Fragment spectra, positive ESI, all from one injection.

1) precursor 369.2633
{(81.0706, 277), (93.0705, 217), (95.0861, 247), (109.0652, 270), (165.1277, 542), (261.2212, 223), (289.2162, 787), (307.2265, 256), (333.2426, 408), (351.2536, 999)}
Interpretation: The ion is C21H37O5+. (p = 0.99). CE 27.5.
Fragment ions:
  351.2536 C21H35O4+ loss of H2O
  333.2426 C21H33O3+ loss of 2 H2O
  289.2162 C19H29O2+ loss of C2H8O3
  165.1277 C11H17O+
  109.0652 C7H9O+
  95.0861 C7H11+
  93.0705 C7H9+
  81.0706 C6H9+

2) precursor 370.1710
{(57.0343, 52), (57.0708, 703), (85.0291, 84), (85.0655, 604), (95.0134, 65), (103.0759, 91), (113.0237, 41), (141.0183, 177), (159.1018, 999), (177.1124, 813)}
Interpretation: Ion C14H28NO10+, likely [M+NH4]+ of C14H24O10; structure open. (p = 0.98). CE 27.5.
Fragment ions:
  177.1124 C8H17O4+
  159.1018 C8H15O3+
  141.0183 C6H5O4+
  113.0237 C5H5O3+
  103.0759 C5H11O2+
  95.0134 C5H3O2+
  85.0655 C5H9O+
  85.0291 C4H5O2+
  57.0708 C4H9+
  57.0343 C3H5O+

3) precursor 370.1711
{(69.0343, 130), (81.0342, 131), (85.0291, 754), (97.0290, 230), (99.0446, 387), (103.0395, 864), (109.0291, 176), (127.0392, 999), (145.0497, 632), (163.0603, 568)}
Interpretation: Ion C14H28NO10+, likely [M+NH4]+ of C14H24O10; structure open. Class: Saccharolipids. (p = 0.99). CE 27.5.
Candidates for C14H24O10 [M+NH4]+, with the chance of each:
  CCOC1OC(COC(=O)CC(C)(O)CC(=O)O)C(O)C(O)C1O 0.23
  CCOC1OC(CO)C(OC(=O)CC(C)(O)CC(=O)O)C(O)C1O 0.07
  other 0.70
Fragment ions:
  163.0603 C6H11O5+
  145.0497 C6H9O4+
  127.0392 C6H7O3+
  109.0291 C6H5O2+
  103.0395 C4H7O3+
  99.0446 C5H7O2+
  97.0290 C5H5O2+
  85.0291 C4H5O2+
  81.0342 C5H5O+
  69.0343 C4H5O+

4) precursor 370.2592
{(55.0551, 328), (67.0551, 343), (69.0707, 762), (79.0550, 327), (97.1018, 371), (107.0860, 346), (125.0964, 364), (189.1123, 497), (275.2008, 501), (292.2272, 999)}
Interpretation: The ion is C20H36NO5+. (p = 0.99). CE 27.5.
Fragment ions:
  292.2272 C18H30NO2+ loss of C2H6O3
  275.2008 C18H27O2+ loss of C2H9NO3
  189.1123 C9H17O4+
  125.0964 C8H13O+
  107.0860 C8H11+
  97.1018 C7H13+
  79.0550 C6H7+
  69.0707 C5H9+
  67.0551 C5H7+
  55.0551 C4H7+

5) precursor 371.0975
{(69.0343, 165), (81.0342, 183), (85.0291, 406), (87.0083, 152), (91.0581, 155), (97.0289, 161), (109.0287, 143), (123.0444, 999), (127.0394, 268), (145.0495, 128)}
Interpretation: Ion C16H19O10+, likely [M+H]+ of C16H18O10; structure open. (p = 0.95). CE 27.5.
Fragment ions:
  145.0495 C6H9O4+
  127.0394 C6H7O3+
  123.0444 C7H7O2+
  109.0287 C6H5O2+
  97.0289 C5H5O2+
  87.0083 C3H3O3+
  85.0291 C4H5O2+
  81.0342 C5H5O+
  69.0343 C4H5O+

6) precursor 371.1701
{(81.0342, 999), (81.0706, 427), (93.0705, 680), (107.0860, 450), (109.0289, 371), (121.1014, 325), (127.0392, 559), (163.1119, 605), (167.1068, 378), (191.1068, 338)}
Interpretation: The ion is C18H27O8+. (p = 0.99). CE 27.5.
Fragment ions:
  191.1068 C12H15O2+
  167.1068 C10H15O2+
  163.1119 C11H15O+
  127.0392 C6H7O3+
  121.1014 C9H13+
  109.0289 C6H5O2+
  107.0860 C8H11+
  93.0705 C7H9+
  81.0706 C6H9+
  81.0342 C5H5O+

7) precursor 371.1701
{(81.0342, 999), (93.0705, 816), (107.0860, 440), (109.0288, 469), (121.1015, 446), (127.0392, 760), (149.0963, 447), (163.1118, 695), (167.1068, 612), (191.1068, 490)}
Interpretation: The ion is C18H27O8+. (p = 0.99). CE 27.5.
Fragment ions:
  191.1068 C12H15O2+
  167.1068 C10H15O2+
  163.1118 C11H15O+
  149.0963 C10H13O+
  127.0392 C6H7O3+
  121.1015 C9H13+
  109.0288 C6H5O2+
  107.0860 C8H11+
  93.0705 C7H9+
  81.0342 C5H5O+

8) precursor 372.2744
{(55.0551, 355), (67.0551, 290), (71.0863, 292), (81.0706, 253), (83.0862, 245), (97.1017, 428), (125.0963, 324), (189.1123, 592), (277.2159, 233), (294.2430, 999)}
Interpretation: Ion C20H38NO5+, likely [M+H]+ of C20H37NO5; structure open. (p = 0.78). CE 27.5.
Fragment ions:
  294.2430 C18H32NO2+ loss of C2H6O3
  189.1123 C9H17O4+
  125.0963 C8H13O+
  97.1017 C7H13+
  83.0862 C6H11+
  81.0706 C6H9+
  71.0863 C5H11+
  67.0551 C5H7+
  55.0551 C4H7+

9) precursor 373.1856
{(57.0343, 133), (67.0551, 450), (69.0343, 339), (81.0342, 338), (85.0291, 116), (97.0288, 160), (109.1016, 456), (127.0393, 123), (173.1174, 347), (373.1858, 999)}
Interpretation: The ion is C18H29O8+. (p = 0.96). CE 27.5.
Fragment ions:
  373.1858 precursor
  173.1174 C9H17O3+
  127.0393 C6H7O3+
  109.1016 C8H13+
  97.0288 C5H5O2+
  85.0291 C4H5O2+
  81.0342 C5H5O+
  69.0343 C4H5O+
  67.0551 C5H7+
  57.0343 C3H5O+

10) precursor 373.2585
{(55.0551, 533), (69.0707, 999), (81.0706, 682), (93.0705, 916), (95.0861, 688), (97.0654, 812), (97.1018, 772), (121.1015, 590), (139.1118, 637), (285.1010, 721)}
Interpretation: Ion C20H37O6+, likely [M+H]+ of C20H36O6; structure open. (p = 0.92). CE 27.5.
Candidates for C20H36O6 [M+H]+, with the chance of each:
  CCC1OC(=O)C(C)C(O)C(C)C(O)C(C)CC(C)C(=O)CC(O)C1C 0.28
  CCC1OC(=O)C(C)C(O)C(C)C(O)C(C)CCC(=O)C(C)C(O)C1C 0.12
  CCC1OC(=O)C(C)C(O)C(C)C(O)C(C)CC(C)C(=O)C(O)CC1C 0.08
  TXB1, CCCCCC(O)C=CC1OC(O)CC(O)C1CCCCCCC(=O)O 0.04
  8,8a-Deoxyoleandolide, CC1CC(C)C(O)C(C)C(O)C(C)C(=O)OC(C)C(C)C(O)C(C)C1=O 0.03
  other 0.45
Fragment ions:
  139.1118 C9H15O+
  121.1015 C9H13+
  97.1018 C7H13+
  97.0654 C6H9O+
  95.0861 C7H11+
  93.0705 C7H9+
  81.0706 C6H9+
  69.0707 C5H9+
  55.0551 C4H7+

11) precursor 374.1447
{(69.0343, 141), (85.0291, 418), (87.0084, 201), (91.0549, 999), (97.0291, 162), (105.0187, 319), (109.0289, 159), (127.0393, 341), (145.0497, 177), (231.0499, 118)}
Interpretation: The ion is C16H24NO9+. (p = 1.00). CE 27.5.
Fragment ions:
  231.0499 C9H11O7+
  145.0497 C6H9O4+
  127.0393 C6H7O3+
  109.0289 C6H5O2+
  105.0187 C3H5O4+
  97.0291 C5H5O2+
  91.0549 C7H7+
  87.0084 C3H3O3+
  85.0291 C4H5O2+
  69.0343 C4H5O+

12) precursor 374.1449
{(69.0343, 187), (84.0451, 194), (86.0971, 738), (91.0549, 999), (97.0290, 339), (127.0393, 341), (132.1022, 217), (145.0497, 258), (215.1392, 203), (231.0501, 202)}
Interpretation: The ion is C16H24NO9+. (p = 1.00). CE 27.5.
Fragment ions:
  231.0501 C9H11O7+
  145.0497 C6H9O4+
  127.0393 C6H7O3+
  97.0290 C5H5O2+
  91.0549 C7H7+
  69.0343 C4H5O+

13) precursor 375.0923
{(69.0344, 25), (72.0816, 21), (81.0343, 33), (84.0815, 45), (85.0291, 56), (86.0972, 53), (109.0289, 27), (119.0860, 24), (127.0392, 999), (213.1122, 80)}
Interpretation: Ion C15H19O11+, likely [M+H]+ of C15H18O11; structure open. (p = 0.97). CE 27.5.
Candidates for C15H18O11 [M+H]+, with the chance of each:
  Cc1occc(=O)c1OC1OC(COC(=O)CC(=O)O)C(O)C(O)C1O (in silico) 0.20
  other 0.80
Fragment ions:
  213.1122 C11H17O4+
  127.0392 C6H7O3+
  85.0291 C4H5O2+

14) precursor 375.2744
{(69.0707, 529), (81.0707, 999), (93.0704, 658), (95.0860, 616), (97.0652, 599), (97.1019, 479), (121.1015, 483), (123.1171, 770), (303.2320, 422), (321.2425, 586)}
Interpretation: Ion C20H39O6+, likely [M+H]+ of C20H38O6; structure open. (p = 0.94). CE 27.5.
Fragment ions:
  321.2425 C20H33O3+ loss of 3 H2O
  303.2320 C20H31O2+ loss of H8O4
  123.1171 C9H15+
  121.1015 C9H13+
  97.1019 C7H13+
  97.0652 C6H9O+
  95.0860 C7H11+
  93.0704 C7H9+
  81.0707 C6H9+
  69.0707 C5H9+

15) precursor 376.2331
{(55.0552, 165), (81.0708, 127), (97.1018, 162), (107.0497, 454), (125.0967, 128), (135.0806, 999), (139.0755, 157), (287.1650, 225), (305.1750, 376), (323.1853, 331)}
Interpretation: Ion C18H34NO7+, likely [M+NH4]+ of C18H30O7; structure open. (p = 0.95). CE 27.5.
Fragment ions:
  305.1750 C18H25O4+ loss of H9NO3
  287.1650 C18H23O3+ loss of H11NO4
  139.0755 C8H11O2+
  135.0806 C9H11O+
  125.0967 C8H13O+
  107.0497 C7H7O+
  97.1018 C7H13+
  81.0708 C6H9+
  55.0552 C4H7+

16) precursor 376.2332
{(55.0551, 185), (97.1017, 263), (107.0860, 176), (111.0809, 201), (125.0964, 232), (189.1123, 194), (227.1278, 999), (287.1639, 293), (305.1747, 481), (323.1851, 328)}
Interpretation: Ion C18H34NO7+, likely [M+NH4]+ of C18H30O7; structure open. (p = 0.97). CE 27.5.
Fragment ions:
  227.1278 C12H19O4+
  189.1123 C9H17O4+
  125.0964 C8H13O+
  111.0809 C7H11O+
  107.0860 C8H11+
  97.1017 C7H13+
  55.0551 C4H7+

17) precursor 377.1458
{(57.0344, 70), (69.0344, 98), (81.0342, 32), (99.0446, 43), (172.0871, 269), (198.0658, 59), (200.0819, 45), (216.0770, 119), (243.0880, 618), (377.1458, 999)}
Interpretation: Level 2: Riboflavin | C17H20N4O6 | [M+H]+ | Cc1cc2nc3c(=O)[nH]c(=O)nc-3n(CC(O)C(O)C(O)CO)c2cc1C. CE 27.5.
Fragment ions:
  377.1458 precursor
  216.0770 C11H10N3O2+
  200.0819 C11H10N3O+
  172.0871 C10H10N3+
  99.0446 C5H7O2+
  81.0342 C5H5O+
  69.0344 C4H5O+
  57.0344 C3H5O+

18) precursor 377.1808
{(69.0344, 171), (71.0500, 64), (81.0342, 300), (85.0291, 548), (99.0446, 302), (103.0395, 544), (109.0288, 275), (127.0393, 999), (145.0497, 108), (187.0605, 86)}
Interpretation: The ion is C17H29O9+. (p = 0.93). CE 27.5.
Candidates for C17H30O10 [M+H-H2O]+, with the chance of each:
  CCCC(C)OC1OC(COC(=O)CC(C)(O)CC(=O)O)C(O)C(O)C1O 0.11
  other 0.89
Fragment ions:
  187.0605 C8H11O5+
  145.0497 C6H9O4+
  127.0393 C6H7O3+
  109.0288 C6H5O2+
  103.0395 C4H7O3+
  99.0446 C5H7O2+
  85.0291 C4H5O2+
  81.0342 C5H5O+
  71.0500 C4H7O+
  69.0344 C4H5O+

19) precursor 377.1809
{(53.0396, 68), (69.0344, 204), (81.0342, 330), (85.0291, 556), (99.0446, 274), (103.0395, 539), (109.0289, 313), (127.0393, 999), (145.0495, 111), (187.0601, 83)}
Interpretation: The ion is C17H29O9+. (p = 0.93). CE 27.5.
Candidates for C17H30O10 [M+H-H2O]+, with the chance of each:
  CCCC(C)OC1OC(COC(=O)CC(C)(O)CC(=O)O)C(O)C(O)C1O 0.11
  other 0.89
Fragment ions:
  187.0601 C8H11O5+
  145.0495 C6H9O4+
  127.0393 C6H7O3+
  109.0289 C6H5O2+
  103.0395 C4H7O3+
  99.0446 C5H7O2+
  85.0291 C4H5O2+
  81.0342 C5H5O+
  69.0344 C4H5O+
  53.0396 C4H5+

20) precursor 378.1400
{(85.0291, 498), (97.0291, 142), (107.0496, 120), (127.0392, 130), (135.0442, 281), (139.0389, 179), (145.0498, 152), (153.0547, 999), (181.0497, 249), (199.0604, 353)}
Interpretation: Ion C15H24NO10+, likely [M+NH4]+ of C15H20O10; structure open. (p = 0.98). CE 27.5.
Fragment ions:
  199.0604 C9H11O5+
  181.0497 C9H9O4+
  153.0547 C8H9O3+
  145.0498 C6H9O4+
  139.0389 C7H7O3+
  135.0442 C8H7O2+
  127.0392 C6H7O3+
  107.0496 C7H7O+
  97.0291 C5H5O2+
  85.0291 C4H5O2+

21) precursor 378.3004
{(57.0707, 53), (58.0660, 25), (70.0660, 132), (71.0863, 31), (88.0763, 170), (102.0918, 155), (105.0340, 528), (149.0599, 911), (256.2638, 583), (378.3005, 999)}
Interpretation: The ion is C23H40NO3+. (p = 0.95). CE 27.5.
Fragment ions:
  378.3005 precursor
  256.2638 C16H34NO+
  149.0599 C9H9O2+
  105.0340 C7H5O+
  102.0918 C5H12NO+
  88.0763 C4H10NO+
  70.0660 C4H8N+
  57.0707 C4H9+

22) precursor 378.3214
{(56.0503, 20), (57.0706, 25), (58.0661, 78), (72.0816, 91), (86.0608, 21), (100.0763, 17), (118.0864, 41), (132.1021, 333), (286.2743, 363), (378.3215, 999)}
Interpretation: The ion is C20H44NO5+. (p = 0.97). CE 27.5.
Fragment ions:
  378.3215 precursor
  286.2743 C17H36NO2+ loss of C3H8O3
  132.1021 C6H14NO2+
  118.0864 C5H12NO2+
  100.0763 C5H10NO+
  86.0608 C4H8NO+
  72.0816 C4H10N+
  58.0661 C3H8N+
  57.0706 C4H9+
  56.0503 C3H6N+

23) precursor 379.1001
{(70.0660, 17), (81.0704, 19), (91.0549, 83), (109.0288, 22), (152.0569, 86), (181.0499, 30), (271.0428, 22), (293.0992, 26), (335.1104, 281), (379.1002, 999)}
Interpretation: Ion C16H20NaO9+, likely [M+Na]+ of C16H20O9; structure open. (p = 0.93). CE 27.5.
Candidates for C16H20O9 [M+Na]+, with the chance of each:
  O=C(O)CC(=O)OCC1OC(OCc2ccccc2)C(O)C(O)C1O 0.53
  other 0.47
Fragment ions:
  379.1002 precursor
  335.1104 C15H20NaO7+ loss of CO2
  271.0428 C9H12NaO8+
  181.0499 C9H9O4+
  109.0288 C6H5O2+
  91.0549 C7H7+
  81.0704 C6H9+

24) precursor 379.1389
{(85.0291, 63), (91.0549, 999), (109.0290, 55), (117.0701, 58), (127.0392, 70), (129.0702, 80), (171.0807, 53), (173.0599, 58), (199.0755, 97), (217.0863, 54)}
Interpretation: The ion is C19H23O8+. (p = 0.99). CE 27.5.
Fragment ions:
  217.0863 C13H13O3+
  199.0755 C13H11O2+
  173.0599 C11H9O2+
  171.0807 C12H11O+
  129.0702 C10H9+
  127.0392 C6H7O3+
  117.0701 C9H9+
  109.0290 C6H5O2+
  91.0549 C7H7+
  85.0291 C4H5O2+

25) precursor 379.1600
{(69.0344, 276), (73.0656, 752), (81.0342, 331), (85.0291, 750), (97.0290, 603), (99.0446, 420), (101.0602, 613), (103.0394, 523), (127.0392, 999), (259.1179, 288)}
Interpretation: The ion is C16H27O10+. (p = 0.97). CE 27.5.
Fragment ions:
  259.1179 C12H19O6+
  127.0392 C6H7O3+
  103.0394 C4H7O3+
  101.0602 C5H9O2+
  99.0446 C5H7O2+
  97.0290 C5H5O2+
  85.0291 C4H5O2+
  81.0342 C5H5O+
  73.0656 C4H9O+
  69.0344 C4H5O+

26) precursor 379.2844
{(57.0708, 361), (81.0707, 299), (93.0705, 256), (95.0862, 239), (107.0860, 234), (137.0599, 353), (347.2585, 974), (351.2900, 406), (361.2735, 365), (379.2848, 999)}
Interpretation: The ion is C23H39O4+. (p = 0.99). CE 27.5.
Fragment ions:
  379.2848 precursor
  351.2900 C22H39O3+ loss of CO
  347.2585 C22H35O3+ loss of CH4O
  137.0599 C8H9O2+
  107.0860 C8H11+
  95.0862 C7H11+
  93.0705 C7H9+
  81.0707 C6H9+
  57.0708 C4H9+

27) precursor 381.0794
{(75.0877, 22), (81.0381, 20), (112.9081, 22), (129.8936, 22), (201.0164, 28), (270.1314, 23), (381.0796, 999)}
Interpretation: No confident match or formula. CE 27.5.

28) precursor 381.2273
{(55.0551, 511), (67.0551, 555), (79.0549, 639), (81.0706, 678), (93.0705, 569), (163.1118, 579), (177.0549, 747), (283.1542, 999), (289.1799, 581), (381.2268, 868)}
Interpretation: The ion is C21H33O6+. (p = 0.99). CE 27.5.
Fragment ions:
  381.2268 precursor
  289.1799 C18H25O3+ loss of C3H8O3
  283.1542 C15H23O5+ loss of C6H10O
  177.0549 C10H9O3+
  163.1118 C11H15O+
  93.0705 C7H9+
  81.0706 C6H9+
  79.0549 C6H7+
  67.0551 C5H7+
  55.0551 C4H7+

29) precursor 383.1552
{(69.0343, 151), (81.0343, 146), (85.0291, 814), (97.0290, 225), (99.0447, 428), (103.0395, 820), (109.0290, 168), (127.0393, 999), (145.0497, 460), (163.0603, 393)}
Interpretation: Ion C15H27O11+, likely [M+H]+ of C15H26O11; structure open. (p = 0.92). CE 27.5.
Fragment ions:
  163.0603 C6H11O5+
  145.0497 C6H9O4+
  127.0393 C6H7O3+
  109.0290 C6H5O2+
  103.0395 C4H7O3+
  99.0447 C5H7O2+
  97.0290 C5H5O2+
  85.0291 C4H5O2+
  81.0343 C5H5O+
  69.0343 C4H5O+

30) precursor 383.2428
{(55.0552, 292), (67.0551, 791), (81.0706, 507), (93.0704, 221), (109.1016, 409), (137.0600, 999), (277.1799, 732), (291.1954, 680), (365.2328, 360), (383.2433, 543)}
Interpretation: The ion is C21H35O6+. (p = 1.00). CE 27.5.
Fragment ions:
  383.2433 precursor
  365.2328 C21H33O5+ loss of H2O
  277.1799 C17H25O3+
  137.0600 C8H9O2+
  109.1016 C8H13+
  93.0704 C7H9+
  81.0706 C6H9+
  67.0551 C5H7+
  55.0552 C4H7+

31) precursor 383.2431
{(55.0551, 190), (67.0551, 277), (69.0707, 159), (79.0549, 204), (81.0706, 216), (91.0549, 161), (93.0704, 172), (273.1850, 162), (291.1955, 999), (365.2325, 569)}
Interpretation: The ion is C21H35O6+. (p = 1.00). CE 27.5.
Fragment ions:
  365.2325 C21H33O5+ loss of H2O
  291.1955 C18H27O3+ loss of C3H8O3
  273.1850 C18H25O2+
  93.0704 C7H9+
  91.0549 C7H7+
  81.0706 C6H9+
  79.0549 C6H7+
  69.0707 C5H9+
  67.0551 C5H7+
  55.0551 C4H7+

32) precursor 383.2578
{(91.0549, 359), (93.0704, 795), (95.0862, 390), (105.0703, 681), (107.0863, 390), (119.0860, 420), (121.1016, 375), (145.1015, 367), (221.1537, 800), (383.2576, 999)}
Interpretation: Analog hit: 5-[2-(furan-3-yl)ethyl]-8-hydroxy-5,6,8a-trimethyl-3,4,4a,6,7,8-hexahydronaphthalene-1-carboxylic acid | CC1CC(O)C2(C)C(C(=O)O)=CCCC2C1(C)CCc1ccoc1 | [M+H-H2O]+ | delta +68.0626 | +C5H8. That gives C25H35O3+. Treat the relationship as a lead only. CE 27.5.
Fragment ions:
  383.2576 precursor
  145.1015 C11H13+
  121.1016 C9H13+
  119.0860 C9H11+
  107.0863 C8H11+
  105.0703 C8H9+
  95.0862 C7H11+
  93.0704 C7H9+
  91.0549 C7H7+

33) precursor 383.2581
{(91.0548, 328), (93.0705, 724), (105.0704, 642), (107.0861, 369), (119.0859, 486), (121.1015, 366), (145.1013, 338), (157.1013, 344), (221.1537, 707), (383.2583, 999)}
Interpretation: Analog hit: 5-[2-(furan-3-yl)ethyl]-8-hydroxy-5,6,8a-trimethyl-3,4,4a,6,7,8-hexahydronaphthalene-1-carboxylic acid | CC1CC(O)C2(C)C(C(=O)O)=CCCC2C1(C)CCc1ccoc1 | [M+H-H2O]+ | delta +68.0626 | +C5H8. That gives C25H35O3+. Treat the relationship as a lead only. CE 27.5.
Fragment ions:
  383.2583 precursor
  157.1013 C12H13+
  145.1013 C11H13+
  121.1015 C9H13+
  119.0859 C9H11+
  107.0861 C8H11+
  105.0704 C8H9+
  93.0705 C7H9+
  91.0548 C7H7+

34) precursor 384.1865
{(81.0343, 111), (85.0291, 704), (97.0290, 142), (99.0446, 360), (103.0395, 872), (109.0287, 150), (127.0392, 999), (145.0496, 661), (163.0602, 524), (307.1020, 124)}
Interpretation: Ion C15H30NO10+, likely [M+NH4]+ of C15H26O10; structure open. (p = 1.00). CE 27.5.
Candidates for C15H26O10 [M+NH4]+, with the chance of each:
  CC(C)OC1OC(COC(=O)CC(C)(O)CC(=O)O)C(O)C(O)C1O 0.22
  CC(C)OC1OC(CO)C(OC(=O)CC(C)(O)CC(=O)O)C(O)C1O 0.13
  other 0.65
Fragment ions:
  163.0602 C6H11O5+
  145.0496 C6H9O4+
  127.0392 C6H7O3+
  109.0287 C6H5O2+
  103.0395 C4H7O3+
  99.0446 C5H7O2+
  97.0290 C5H5O2+
  85.0291 C4H5O2+
  81.0343 C5H5O+

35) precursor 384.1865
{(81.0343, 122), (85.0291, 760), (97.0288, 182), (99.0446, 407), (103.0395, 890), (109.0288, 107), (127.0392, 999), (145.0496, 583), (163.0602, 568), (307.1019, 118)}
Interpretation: Ion C15H30NO10+, likely [M+NH4]+ of C15H26O10; structure open. (p = 1.00). CE 27.5.
Candidates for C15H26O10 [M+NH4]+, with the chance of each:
  CC(C)OC1OC(COC(=O)CC(C)(O)CC(=O)O)C(O)C(O)C1O 0.22
  CC(C)OC1OC(CO)C(OC(=O)CC(C)(O)CC(=O)O)C(O)C1O 0.13
  other 0.65
Fragment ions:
  163.0602 C6H11O5+
  145.0496 C6H9O4+
  127.0392 C6H7O3+
  109.0288 C6H5O2+
  103.0395 C4H7O3+
  99.0446 C5H7O2+
  97.0288 C5H5O2+
  85.0291 C4H5O2+
  81.0343 C5H5O+

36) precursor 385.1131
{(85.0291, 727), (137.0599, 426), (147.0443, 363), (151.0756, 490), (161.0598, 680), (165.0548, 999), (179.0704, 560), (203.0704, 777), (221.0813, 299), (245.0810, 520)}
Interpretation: Formula only (level 4): C17H20O10, [M+H]+. CE 27.5.
Fragment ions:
  245.0810 C14H13O4+
  221.0813 C12H13O4+
  203.0704 C12H11O3+
  179.0704 C10H11O3+
  165.0548 C9H9O3+
  161.0598 C10H9O2+
  151.0756 C9H11O2+
  147.0443 C9H7O2+
  137.0599 C8H9O2+
  85.0291 C4H5O2+

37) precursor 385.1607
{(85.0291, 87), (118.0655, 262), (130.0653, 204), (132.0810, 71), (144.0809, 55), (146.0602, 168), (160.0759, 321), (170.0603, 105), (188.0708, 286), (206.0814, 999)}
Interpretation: Ion C17H25N2O8+, likely [M+NH4]+ of C17H21NO8; structure open. (p = 0.96). CE 27.5.
Candidates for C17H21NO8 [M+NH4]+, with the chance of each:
  O=C(O)C(Cc1c[nH]c2ccccc12)OC1OC(CO)C(O)C(O)C1O (in silico) 0.12
  other 0.88
Fragment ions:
  206.0814 C11H12NO3+
  188.0708 C11H10NO2+
  170.0603 C11H8NO+
  160.0759 C10H10NO+
  146.0602 C9H8NO+
  144.0809 C10H10N+
  132.0810 C9H10N+
  130.0653 C9H8N+
  118.0655 C8H8N+
  85.0291 C4H5O2+

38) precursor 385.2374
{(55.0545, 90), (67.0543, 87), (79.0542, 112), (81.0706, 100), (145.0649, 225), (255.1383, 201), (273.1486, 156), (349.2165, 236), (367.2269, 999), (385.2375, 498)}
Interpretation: The ion is C24H33O4+. (p = 0.99). CE 27.5.
Fragment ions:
  385.2375 precursor
  367.2269 C24H31O3+ loss of H2O
  349.2165 C24H29O2+ loss of 2 H2O
  273.1486 C17H21O3+
  255.1383 C17H19O2+
  145.0649 C10H9O+
  81.0706 C6H9+
  79.0542 C6H7+
  67.0543 C5H7+
  55.0545 C4H7+

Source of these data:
Organism listed for the study: Canna indica
MS platform: Q Exactive
Title: Reference metabolome of Canna indica, several tissues, redundant spectra removed
